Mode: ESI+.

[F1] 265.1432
above 40% of base peak: 201.1271 [C14H17O+ (CH2O2 + H2O lost)],217.1219 [C14H17O2+ (CH4O2 lost)],219.1377 [C14H19O2+ (CH2O2 lost)],247.1323 [C15H19O3+ (H2O lost)]. 10-40%: 98.9755,173.0963 [C12H13O+ (C3H8O3 lost)],173.1322 [C13H17+ (C2H4O4 lost)],186.1039 [C13H14O+•]. below 10%: 100.9057,110.9758,116.9860,117.8683,122.0715,131.0856 [C10H11+],144.9806,145.1012 [C11H13+],148.9538,155.0860,158.1088,158.9963,170.9976,172.0880,175.1110,183.1181,189.1293,229.1214.
Identity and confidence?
The ion is C15H21O4+. It comes off at 1.3 min.

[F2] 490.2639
above 40% of base peak: 219.1379 [C14H19O2+],247.1324 [C15H19O3+]. 10-40%: 201.1271 [C14H17O+],217.1221 [C14H17O2+],265.1432 [C15H21O4+]. below 10%: 202.1709,229.1213,377.9276.
Annotation?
Best ion formula, uncertain: C23H40NO10+. It comes off at 1.3 min.

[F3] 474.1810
above 40% of base peak: 85.0289 [C4H5O2+],97.0288 [C5H5O2+],105.0185 [C3H5O4+],127.0390 [C6H7O3+]. 10-40%: 81.0341 [C5H5O+],87.0081 [C3H3O3+],99.0443 [C5H7O2+],109.0286 [C6H5O2+],145.0495 [C6H9O4+],159.0283 [C6H7O5+],231.0496 [C9H11O7+]. below 10%: 87.0440,129.0178,189.0393,213.0396 [C9H9O6+],231.0710,249.0608 [C9H13O8+],253.0707.
Which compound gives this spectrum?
Likely formula C17H28O14 ([M+NH4]+, ion C17H32NO14+). Class: Organooxygen compounds. It comes off at 1.4 min.

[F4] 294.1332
above 40% of base peak: 208.0966 [C11H14NO3+ (C4H6O2 lost)],294.1331 [C15H20NO5+ (precursor)]. 10-40%: 87.0445 [C4H7O2+],158.0599 [C10H8NO+],190.0860 [C11H12NO2+]. below 10%: 176.0706.
What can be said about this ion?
The ion is C15H20NO5+. It comes off at 1.4 min.

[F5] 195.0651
above 40% of base peak: 135.0440 [C8H7O2+ (C2H4O2 lost)],163.0387 [C9H7O3+ (CH4O lost)]. 10-40%: 79.0547 [C6H7+],89.0601,107.0494 [C7H7O+ (C3H4O3 lost)],121.0648 [C8H9O+ (C2H2O3 lost)],149.0595 [C9H9O2+ (CH2O2 lost)],167.0701 [C9H11O3+ (CO lost)],177.0544 [C10H9O3+ (H2O lost)],195.0651 [C10H11O4+ (precursor)]. below 10%: 81.0704,91.0547 [C7H7+],93.0703,95.0497 [C6H7O+],97.0653,107.0856,117.0701,121.0288 [C7H5O2+ (C3H6O2 lost)],125.0598 [C7H9O2+ (C3H2O2 lost)],128.9509,133.0858,135.0802,136.0478,137.0596 [C8H9O2+ (C2H2O2 lost)],138.0666,149.0964,176.9720,181.0495 [C9H9O4+ (CH2 lost)].
Identity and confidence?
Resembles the [M+H-H2O]+ spectrum of Vanylglycol (COc1cc(C(O)CO)ccc1O, m/z 167.0703); the precursor differs by +CO. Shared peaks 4, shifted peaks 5. Ion formula C10H11O4+. The formula is firmer than the structure. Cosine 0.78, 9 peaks. It comes off at 1.4 min.

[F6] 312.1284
above 40% of base peak: 85.0289 [C4H5O2+],87.0081 [C3H3O3+],97.0288 [C5H5O2+],105.0185 [C3H5O4+],127.0390 [C6H7O3+]. 10-40%: 81.0340 [C5H5O+],99.0444 [C5H7O2+],109.0286 [C6H5O2+],145.0494 [C6H9O4+],159.0286 [C6H7O5+],231.0497 [C9H11O7+ (C2H11NO2 lost)]. below 10%: 108.0447,129.0181,147.0285,189.0389,213.0385,249.0601.
Annotation?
Likely formula C11H18O9 ([M+NH4]+, ion C11H22NO9+). Class: Organooxygen compounds. It comes off at 1.5 min.
Structure candidates for C11H18O9 [M+NH4]+, most likely first: CCOC1OC(COC(=O)CC(=O)O)C(O)C(O)C1O (in silico), p=0.19 | something else, p=0.81

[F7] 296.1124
above 40% of base peak: 296.1125 [C14H18NO6+ (precursor)]. 10-40%: 234.1123 [C13H16NO3+ (CH2O3 lost)],266.1020 [C13H16NO5+ (CH2O lost)]. below 10%: 75.0601,144.0804 [C10H10N+],190.0861 [C11H12NO2+],202.0843,208.0965 [C11H14NO3+ (C3H4O3 lost)],216.1019 [C13H14NO2+ (CH4O4 lost)],230.0817,246.0760 [C13H12NO4+ (CH6O2 lost)],248.0909,278.1020 [C14H16NO5+ (H2O lost)].
Best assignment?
Likely formula C14H17NO6 ([M+H]+, ion C14H18NO6+). It comes off at 1.5 min.

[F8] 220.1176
above 40% of base peak: 90.0554 [C3H8NO2+],202.1073 [C9H16NO4+ (H2O lost)]. 10-40%: 98.0239 [C4H4NO2+],116.0344 [C4H6NO3+ (piece *C(=O)NCCC(=O)O)],124.0757 [C7H10NO+ (C2H8O4 lost)],184.0967 [C9H14NO3+ (2 H2O lost)],220.1175 [C9H18NO5+ (precursor)]. below 10%: 85.0653 [C5H9O+],86.0969 [C5H12N+],90.9482,95.0494 [C6H7O+],103.0757 [C5H11O2+ (piece *C(O)C(C)(C)CO)],125.0187,129.0548,131.9501,142.0866 [C7H12NO2+ (C2H6O3 lost)],145.9659,149.9612,156.1021 [C8H14NO2+ (CH2O2 + H2O lost)],160.0756,160.0972 [C7H14NO3+ (piece *CNC(=O)C(O)C(C)(C)CO)],166.0862 [C9H12NO2+ (3 H2O lost)],171.0281,174.1130 [C8H16NO3+ (CH2O2 lost)],178.9930,191.9717.
What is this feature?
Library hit: pantothenic acid; C9H17NO5; [M+H]+; CC(C)(CO)C(O)C(=O)NCCC(=O)O. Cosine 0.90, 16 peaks. It comes off at 1.5 min.

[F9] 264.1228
above 40% of base peak: 264.1227 [C14H18NO4+ (precursor)]. 10-40%: 233.1052 [C13H15NO3+•],249.0993 [C13H15NO4+•]. below 10%: 84.1197,134.0199,140.9073,188.1069 [C12H14NO+ (C2H4O3 lost)],204.1017 [C12H14NO2+ (C2H4O2 lost)],206.0820 [C11H12NO3+ (C3H6O lost)],214.0855,220.0968 [C12H14NO3+ (C2H4O lost)],232.0963 [C13H14NO3+ (CH4O lost)],234.0759 [C12H12NO4+ (C2H6 lost)],234.1120 [C13H16NO3+ (CH2O lost)].
Best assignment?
The ion is C14H18NO4+. It comes off at 1.5 min.

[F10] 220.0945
above 40% of base peak: 90.0554 [C3H8NO2+],220.0946 [C10H15NNaO3+ (precursor)]. 10-40%: 116.0344 [C4H6NO3+],184.0966 [C9H14NO3+ (CHNa lost)],202.1071. below 10%: 85.0654 [C5H9O+],89.9405,90.9482,95.0493 [C6H7O+],98.0241 [C4H4NO2+],100.0396 [C4H6NO2+],103.0753 [C5H11O2+],124.0758 [C7H10NO+ (C3H5NaO2 lost)],125.0190,142.0860 [C7H12NO2+ (C3H3NaO lost)],145.9658,149.9613,165.9925,171.2225,178.9924.
Which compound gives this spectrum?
The ion is C10H15NNaO3+. Another ion of the same compound would help confirm this. It comes off at 1.8 min.

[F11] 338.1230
above 40% of base peak: 208.0967 [C11H14NO3+],338.1231 [C16H20NO7+ (precursor)]. 10-40%: 85.0289 [C4H5O2+],158.0602 [C10H8NO+],190.0861 [C11H12NO2+]. below 10%: 123.0755,131.0339,149.1641,279.0556,297.0949.
What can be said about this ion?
The ion is C16H20NO7+. It comes off at 2.1 min.

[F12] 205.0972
above 40% of base peak: 146.0600 [C9H8NO+ (C2H5NO lost)],188.0705 [C11H10NO2+ (NH3 lost)]. 10-40%: 118.0653 [C8H8N+ (C3H5NO2 lost)],144.0807 [C10H10N+ (CH3NO2 lost)]. below 10%: 128.9509,132.0808 [C9H10N+ (C2H3NO2 lost)],159.0916 [C10H11N2+ (CH2O2 lost)],163.9402,170.0599 [C11H8NO+ (H2O + NH3 lost)].
Which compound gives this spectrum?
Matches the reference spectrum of Tryptophan. Formula C11H12N2O2, ion [M+H]+, structure NC(Cc1c[nH]c2ccccc12)C(=O)O. Could also be O=C(O)CNCc1c[nH]c2ccccc12. It comes off at 2.1 min.

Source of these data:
Sample origin: Stachytarpheta cayennensis
MS platform: Q Exactive
Preparation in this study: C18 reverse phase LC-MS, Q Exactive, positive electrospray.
This injection: extract: methanol-water (4:1); material: plant; latitude and longitude as deposited: 21.63 N, 158.04 W; method: C18 reverse phase, positive mode, Q Exactive
Project: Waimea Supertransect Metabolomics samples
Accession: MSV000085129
